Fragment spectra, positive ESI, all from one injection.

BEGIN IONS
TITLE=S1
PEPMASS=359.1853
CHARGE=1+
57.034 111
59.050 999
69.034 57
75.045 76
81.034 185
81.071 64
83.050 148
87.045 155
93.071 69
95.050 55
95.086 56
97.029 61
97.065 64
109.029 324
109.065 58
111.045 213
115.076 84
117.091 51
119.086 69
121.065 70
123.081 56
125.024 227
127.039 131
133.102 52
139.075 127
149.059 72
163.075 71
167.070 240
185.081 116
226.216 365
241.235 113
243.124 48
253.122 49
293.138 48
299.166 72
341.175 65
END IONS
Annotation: Peaks explained: 167.070 C9H11O3+, 109.029 C6H5O2+, 59.050 C3H7O+. The ion is C21H27O5+. Elutes at 501 s.

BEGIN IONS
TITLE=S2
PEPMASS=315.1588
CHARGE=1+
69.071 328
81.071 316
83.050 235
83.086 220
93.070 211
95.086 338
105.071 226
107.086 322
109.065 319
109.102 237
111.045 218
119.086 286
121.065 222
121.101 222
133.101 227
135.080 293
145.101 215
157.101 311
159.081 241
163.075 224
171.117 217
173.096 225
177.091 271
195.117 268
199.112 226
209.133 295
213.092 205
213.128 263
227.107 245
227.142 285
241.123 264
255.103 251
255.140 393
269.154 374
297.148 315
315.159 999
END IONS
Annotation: The ion is C19H23O4+. Elutes at 507 s.

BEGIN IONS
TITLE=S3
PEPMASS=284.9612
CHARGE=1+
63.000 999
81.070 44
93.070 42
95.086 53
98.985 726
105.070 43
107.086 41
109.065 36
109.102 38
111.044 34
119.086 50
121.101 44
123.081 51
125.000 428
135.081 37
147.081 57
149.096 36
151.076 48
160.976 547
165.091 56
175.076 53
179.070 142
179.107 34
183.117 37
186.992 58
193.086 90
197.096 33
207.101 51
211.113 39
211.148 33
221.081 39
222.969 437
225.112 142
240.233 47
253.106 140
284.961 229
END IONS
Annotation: Peaks explained: 222.969 C4H10Cl2O4P+, 81.070 C6H9+. Ion C6H13Cl3O4P+, likely [M+H]+ of C6H12Cl3O4P; structure open. Elutes at 516 s.
Chance of each structure for C6H12Cl3O4P [M+H]+: 0.35 Tris(2-chloroethyl) phosphate, O=P(OCCCl)(OCCCl)OCCCl; 0.65 other

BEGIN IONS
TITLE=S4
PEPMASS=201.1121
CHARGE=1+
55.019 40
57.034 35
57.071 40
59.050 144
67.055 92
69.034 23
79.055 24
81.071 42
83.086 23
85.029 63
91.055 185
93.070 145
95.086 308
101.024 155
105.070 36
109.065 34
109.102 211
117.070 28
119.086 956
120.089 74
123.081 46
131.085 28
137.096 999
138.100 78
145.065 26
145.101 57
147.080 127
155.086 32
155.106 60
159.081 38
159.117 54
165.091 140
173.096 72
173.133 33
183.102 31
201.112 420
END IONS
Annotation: Main product ions: 137.096 C9H13O+, 119.086 C9H11+, 95.086 C7H11+. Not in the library, but it fragments like Azelaic acid (O=C(O)CCCCCCCC(=O)O) offset by +12.0000 = +C. 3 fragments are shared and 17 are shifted. Likely C10H16O4, observed as [M+H]+. The link is tentative. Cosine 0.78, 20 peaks. Elutes at 519 s.

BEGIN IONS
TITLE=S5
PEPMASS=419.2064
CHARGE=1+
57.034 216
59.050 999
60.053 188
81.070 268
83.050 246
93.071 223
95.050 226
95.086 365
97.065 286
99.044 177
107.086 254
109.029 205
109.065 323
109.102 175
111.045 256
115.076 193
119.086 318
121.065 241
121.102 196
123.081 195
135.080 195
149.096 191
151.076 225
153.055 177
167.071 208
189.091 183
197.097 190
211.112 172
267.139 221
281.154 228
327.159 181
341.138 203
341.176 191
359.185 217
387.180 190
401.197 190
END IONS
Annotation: Peaks explained: 119.086 C9H11+, 109.065 C7H9O+, 95.086 C7H11+, 59.050 C3H7O+. The ion is C23H31O7+. Elutes at 522 s.

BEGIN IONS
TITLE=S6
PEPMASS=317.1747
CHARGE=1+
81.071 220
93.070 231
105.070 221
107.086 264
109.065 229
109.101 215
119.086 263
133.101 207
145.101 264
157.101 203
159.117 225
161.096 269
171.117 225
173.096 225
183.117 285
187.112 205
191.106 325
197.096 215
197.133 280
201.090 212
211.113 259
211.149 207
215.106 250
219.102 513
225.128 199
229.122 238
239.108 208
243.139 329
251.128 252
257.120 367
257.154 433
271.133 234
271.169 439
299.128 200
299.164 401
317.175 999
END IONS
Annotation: The ion is C19H25O4+. Elutes at 533 s.

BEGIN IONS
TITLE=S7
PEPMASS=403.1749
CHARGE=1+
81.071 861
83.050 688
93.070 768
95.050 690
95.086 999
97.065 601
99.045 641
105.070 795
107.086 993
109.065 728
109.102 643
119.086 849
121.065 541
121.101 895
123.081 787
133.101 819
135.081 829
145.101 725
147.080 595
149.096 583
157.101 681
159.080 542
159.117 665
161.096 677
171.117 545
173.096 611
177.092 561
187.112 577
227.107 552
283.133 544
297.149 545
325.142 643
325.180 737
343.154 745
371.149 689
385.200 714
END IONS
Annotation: Peaks explained: 119.086 C9H11+, 107.086 C8H11+, 95.086 C7H11+, 81.071 C6H9+. The ion is C22H27O7+. Elutes at 537 s.

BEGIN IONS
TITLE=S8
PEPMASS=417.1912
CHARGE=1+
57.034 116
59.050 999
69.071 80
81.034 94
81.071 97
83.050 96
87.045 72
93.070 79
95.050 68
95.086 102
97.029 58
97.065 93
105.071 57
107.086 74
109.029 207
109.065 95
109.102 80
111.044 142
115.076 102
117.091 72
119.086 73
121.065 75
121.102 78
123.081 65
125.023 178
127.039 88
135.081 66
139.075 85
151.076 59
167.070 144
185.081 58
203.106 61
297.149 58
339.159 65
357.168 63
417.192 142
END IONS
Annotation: Peaks explained: 167.070 C9H11O3+, 125.023 C6H5O3+, 111.044 C6H7O2+, 109.029 C6H5O2+, 59.050 C3H7O+, 57.034 C3H5O+. The ion is C23H29O7+. Elutes at 539 s.

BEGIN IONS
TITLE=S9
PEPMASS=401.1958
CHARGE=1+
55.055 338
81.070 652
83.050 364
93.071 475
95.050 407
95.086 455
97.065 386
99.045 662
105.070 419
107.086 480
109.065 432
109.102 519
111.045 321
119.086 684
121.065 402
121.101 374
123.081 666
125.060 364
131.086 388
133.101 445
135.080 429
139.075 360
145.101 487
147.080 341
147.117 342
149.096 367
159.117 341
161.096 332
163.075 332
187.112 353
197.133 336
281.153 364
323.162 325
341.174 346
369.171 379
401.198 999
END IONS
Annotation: Fragment formulas: 119.086 C9H11+, 99.045 C5H7O2+. The ion is C23H29O6+. Elutes at 541 s.

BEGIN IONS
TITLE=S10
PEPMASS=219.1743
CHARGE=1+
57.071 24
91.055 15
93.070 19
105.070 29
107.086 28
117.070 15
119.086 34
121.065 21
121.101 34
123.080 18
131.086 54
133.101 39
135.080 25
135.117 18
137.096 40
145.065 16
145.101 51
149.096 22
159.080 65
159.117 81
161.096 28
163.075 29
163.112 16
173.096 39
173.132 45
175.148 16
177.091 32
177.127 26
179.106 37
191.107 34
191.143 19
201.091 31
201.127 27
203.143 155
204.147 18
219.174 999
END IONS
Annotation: Fragments: 203.143 C14H19O+, 173.132 C13H17+, 159.117 C12H15+, 145.101 C11H13+, 137.096 C9H13O+, 131.086 C10H11+. The ion is C15H23O+. Elutes at 547 s.

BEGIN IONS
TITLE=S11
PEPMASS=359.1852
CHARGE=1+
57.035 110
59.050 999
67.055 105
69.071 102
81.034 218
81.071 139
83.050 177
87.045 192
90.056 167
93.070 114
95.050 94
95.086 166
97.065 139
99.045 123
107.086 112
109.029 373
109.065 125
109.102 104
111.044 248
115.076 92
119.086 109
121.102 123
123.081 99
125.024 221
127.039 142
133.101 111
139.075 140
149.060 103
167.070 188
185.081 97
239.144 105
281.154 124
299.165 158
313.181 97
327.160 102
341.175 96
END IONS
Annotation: Assigned ions: 125.024 C6H5O3+, 111.044 C6H7O2+, 109.029 C6H5O2+, 59.050 C3H7O+. The ion is C21H27O5+. Elutes at 555 s.

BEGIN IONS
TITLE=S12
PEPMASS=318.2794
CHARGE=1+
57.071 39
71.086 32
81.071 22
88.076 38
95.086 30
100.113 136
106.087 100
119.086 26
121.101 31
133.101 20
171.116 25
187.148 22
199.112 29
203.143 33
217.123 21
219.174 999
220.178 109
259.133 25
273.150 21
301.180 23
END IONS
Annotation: Main product ions: 219.174 C15H23O+, 100.113 C6H14N+. The ion is C21H36NO+. Elutes at 561 s.

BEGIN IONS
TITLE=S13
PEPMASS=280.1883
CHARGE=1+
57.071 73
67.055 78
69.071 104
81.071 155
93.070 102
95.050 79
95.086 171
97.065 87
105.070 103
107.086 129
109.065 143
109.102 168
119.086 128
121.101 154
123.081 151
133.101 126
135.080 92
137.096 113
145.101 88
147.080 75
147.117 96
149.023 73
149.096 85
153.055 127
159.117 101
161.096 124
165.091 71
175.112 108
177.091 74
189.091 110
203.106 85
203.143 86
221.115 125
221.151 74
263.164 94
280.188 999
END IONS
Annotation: The ion is C14H27NNaO3+. This ion alone may not settle the call. Elutes at 563 s.

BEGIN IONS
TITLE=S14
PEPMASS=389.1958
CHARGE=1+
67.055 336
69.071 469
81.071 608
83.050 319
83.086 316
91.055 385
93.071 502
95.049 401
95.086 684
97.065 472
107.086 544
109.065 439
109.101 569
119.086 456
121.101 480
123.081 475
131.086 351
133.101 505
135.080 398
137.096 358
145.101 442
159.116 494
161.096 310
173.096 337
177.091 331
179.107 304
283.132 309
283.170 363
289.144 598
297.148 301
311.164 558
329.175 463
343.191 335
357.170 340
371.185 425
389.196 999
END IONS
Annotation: The ion is C22H29O6+. Elutes at 568 s.

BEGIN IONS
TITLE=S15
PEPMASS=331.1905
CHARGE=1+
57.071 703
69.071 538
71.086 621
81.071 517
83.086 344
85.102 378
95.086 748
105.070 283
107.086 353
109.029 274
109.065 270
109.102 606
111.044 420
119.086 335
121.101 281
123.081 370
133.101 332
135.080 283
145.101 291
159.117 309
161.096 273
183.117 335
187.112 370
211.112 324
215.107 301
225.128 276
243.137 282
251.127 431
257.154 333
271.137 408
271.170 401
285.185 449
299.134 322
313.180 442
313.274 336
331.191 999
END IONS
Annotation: The ion is C20H27O4+. Elutes at 571 s.

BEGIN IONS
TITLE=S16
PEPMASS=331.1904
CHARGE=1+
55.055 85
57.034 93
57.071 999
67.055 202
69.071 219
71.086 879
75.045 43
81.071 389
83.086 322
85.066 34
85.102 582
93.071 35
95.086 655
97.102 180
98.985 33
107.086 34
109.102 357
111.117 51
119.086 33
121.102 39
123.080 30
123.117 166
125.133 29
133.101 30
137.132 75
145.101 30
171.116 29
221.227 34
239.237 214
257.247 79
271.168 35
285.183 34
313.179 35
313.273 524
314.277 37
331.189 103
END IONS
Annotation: Main product ions: 95.086 C7H11+, 85.102 C6H13+, 71.086 C5H11+, 57.071 C4H9+. The ion is C20H27O4+. Elutes at 617 s.

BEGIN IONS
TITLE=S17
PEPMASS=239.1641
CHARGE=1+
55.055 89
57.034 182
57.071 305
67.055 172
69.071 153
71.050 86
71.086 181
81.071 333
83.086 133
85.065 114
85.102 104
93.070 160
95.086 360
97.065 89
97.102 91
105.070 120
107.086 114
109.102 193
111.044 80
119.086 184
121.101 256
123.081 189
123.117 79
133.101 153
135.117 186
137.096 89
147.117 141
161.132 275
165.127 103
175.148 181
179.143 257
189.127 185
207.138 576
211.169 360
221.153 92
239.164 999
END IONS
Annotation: Assigned ions: 95.086 C7H11+, 81.071 C6H9+, 57.071 C4H9+. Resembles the [M+H]+ spectrum of FA 18:3;O (m/z 295.2268); the precursor differs by -C4H8. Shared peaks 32, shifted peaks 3. Ion C14H23O3+, neutral C14H22O3. Treat the relationship as a lead only. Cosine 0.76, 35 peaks. Elutes at 619 s.

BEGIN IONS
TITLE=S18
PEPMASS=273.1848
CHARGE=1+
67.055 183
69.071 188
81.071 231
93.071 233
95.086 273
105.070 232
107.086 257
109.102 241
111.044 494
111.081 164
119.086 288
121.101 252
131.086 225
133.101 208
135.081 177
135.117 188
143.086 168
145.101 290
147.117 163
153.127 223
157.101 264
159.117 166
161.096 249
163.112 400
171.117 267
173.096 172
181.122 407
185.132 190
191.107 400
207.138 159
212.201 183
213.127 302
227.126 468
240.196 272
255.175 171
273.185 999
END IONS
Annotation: Assigned ions: 191.107 C12H15O2+, 181.122 C11H17O2+, 163.112 C11H15O+, 111.044 C6H7O2+. The ion is C18H25O2+. Elutes at 623 s.

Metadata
Source given for the study: environmental samples
Extract: PPL solid-phase extraction
Material: algae extract 15% in marine DOM
Method: laboratory 12
Study: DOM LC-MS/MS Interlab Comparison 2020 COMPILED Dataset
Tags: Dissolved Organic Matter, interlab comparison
